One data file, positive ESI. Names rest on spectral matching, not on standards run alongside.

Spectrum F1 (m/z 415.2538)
55.059 58
70.068 156
72.083 746
86.097 517 C5H12N+
116.071 540 C5H10NO2+
120.083 186
159.113 132 C7H15N2O2+
162.090 71
166.085 154
173.129 154 C8H17N2O2+
174.079 32
183.113 496 C9H15N2O2+
201.124 355 C9H17N2O3+
208.099 71
215.138 317 C10H19N2O3+
227.177 49
237.161 63 C13H21N2O2+
254.187 78 C13H24N3O2+
255.168 61 C8H23N4O5+
282.182 999 C14H24N3O3+
300.193 177
397.229 38
Likely formula C19H34N4O6 ([M+H]+, ion C19H35N4O6+). Likely class: Polypeptides. RT = 10.0 min.
Ranked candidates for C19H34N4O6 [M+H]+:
- CCC(C)C(N)C(=O)NC(CO)C(=O)NC(C(=O)N1CCCC1C(=O)O)C(C)C (in silico): 0.16
- something else: 0.84

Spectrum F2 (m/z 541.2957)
84.044 69 C4H6NO+
86.097 663 C5H12N+
101.072 77 C4H9N2O+
130.049 475
147.075 999
242.150 69 C11H20N3O3+
243.134 125
254.144 219
260.161 650 C11H22N3O4+
275.134 59 C10H19N4O5+
282.134 180
313.193 63 C19H25N2O2+
367.233 646
395.225 649 C14H31N6O7+
410.134 108
412.240 54 C15H34N5O8+
523.134 82
523.199 61
523.260 204
523.272 61
523.304 102
541.300 837 C24H41N6O8+ precursor
Composition C24H41N6O8+; not identified further. Likely class: Polypeptides. RT = 10.0 min

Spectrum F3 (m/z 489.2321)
70.067 289
84.043 26
96.046 33
102.055 44 C4H8NO2+
116.070 57 C5H10NO2+
120.081 126 C8H10N+
199.105 212
209.093 28 C10H13N2O3+
213.125 77 C10H17N2O3+
217.132 207
227.102 542 C10H15N2O4+
243.126 31
245.126 333
249.156 326 C9H21N4O4+
260.106 32
277.154 36 C15H21N2O3+
342.170 123 C20H24NO4+
346.157 37
374.170 355 C19H24N3O5+
454.136 33
471.144 26
489.238 999 C24H33N4O7+ precursor
Likely formula C24H32N4O7 ([M+H]+, ion C24H33N4O7+). RT = 10.0 min

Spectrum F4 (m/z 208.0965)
51.026 23
77.041 223
79.056 41
91.056 100
93.071 67
102.045 15
103.055 475 C8H7+
107.052 22
118.066 19 C8H8N+ (C3H6O3 lost)
120.081 999 C8H10N+ phenylalanine immonium
131.050 28
149.059 15
162.091 25
166.086 71
Putatively N-acetylphenylalanine (C11H13NO3, [M+H]+): CC(O)=NC(Cc1ccccc1)C(=O)O. Belongs to Organic acids and derivatives > Carboxylic acids and derivatives. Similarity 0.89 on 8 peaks. RT = 10.0 min

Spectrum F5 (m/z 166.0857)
50.021 33
51.027 101
53.044 22
65.037 23
73.064 11
77.040 596
79.054 90 C6H7+ (piece *c1ccccc1)
80.049 29
91.056 178
93.072 106
102.042 16
103.056 645
107.048 26 C7H7O+ (C2H5NO lost)
109.054 13
118.069 31
119.074 24
120.081 999 C8H10N+ phenylalanine immonium
131.052 18
138.055 28
Level 2: Phenylalanine | C9H11NO2 | [M+H]+ | NC(Cc1ccccc1)C(=O)O Regioisomers cannot be ruled out by MS2. Compound class: Organic acids and derivatives > Carboxylic acids and derivatives. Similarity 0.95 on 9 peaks. Possibly an in-source product of F1. RT = 10.0 min

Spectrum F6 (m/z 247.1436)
56.967 22
65.041 44
70.066 25
77.040 35 C6H5+
84.049 27
84.960 27
104.054 60
105.053 61
105.058 20
118.051 75
118.061 32
131.061 157 C8H7N2+
131.074 23
132.070 445
133.077 644 C8H9N2+
144.063 35
145.079 59
146.088 36
159.090 137
201.144 42
203.096 28
247.145 999 C14H19N2O2+ precursor
Composition C14H19N2O2+; not identified further. RT = 10.0 min

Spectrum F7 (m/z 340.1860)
56.053 24
69.073 88
70.067 872
84.046 414
86.098 405
116.071 999 C5H10NO2+
129.066 298 C5H9N2O2+
141.065 22
147.093 24
152.108 21
169.135 50 C9H17N2O+
197.128 817 C10H17N2O2+
225.122 39
294.143 12
322.193 17
Likely formula C16H25N3O5 ([M+H]+, ion C16H26N3O5+). RT = 10.0 min.
Ranked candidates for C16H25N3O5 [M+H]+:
- CCC(C)C(NC(=O)C1CCC(=O)N1)C(=O)N1CCCC1C(=O)O: 0.51
- CC(C)CC(NC(=O)C1CCC(=O)N1)C(=O)N1CCCC1C(=O)O: 0.11
- something else: 0.38

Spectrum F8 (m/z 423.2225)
86.097 678 C5H12N+
116.072 138 C5H10NO2+
120.080 710 C8H10N+
153.096 182
155.118 160 C8H15N2O+
166.086 999 C9H12NO2+
169.092 167
173.128 192 C8H17N2O2+
177.103 318 C10H13N2O+
199.111 233 C14H15O+
201.125 169 C9H17N2O3+
223.108 806 C11H15N2O3+
240.134 228 C11H18N3O3+
258.148 177 C16H20NO2+
306.148 289
310.139 469 C14H20N3O5+
315.124 228 C18H19O5+
377.153 143
377.224 178
405.212 259 C20H29N4O5+ (H2O lost)
405.232 166
423.226 604 C20H31N4O6+ precursor
Composition C20H31N4O6+; not identified further. Likely class: Polypeptides. RT = 10.0 min

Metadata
Source given for the study: vinegar
Acquired on: Agilent 5977B,  TripleTOF5600
Run details: material: commercial vinegar
Project: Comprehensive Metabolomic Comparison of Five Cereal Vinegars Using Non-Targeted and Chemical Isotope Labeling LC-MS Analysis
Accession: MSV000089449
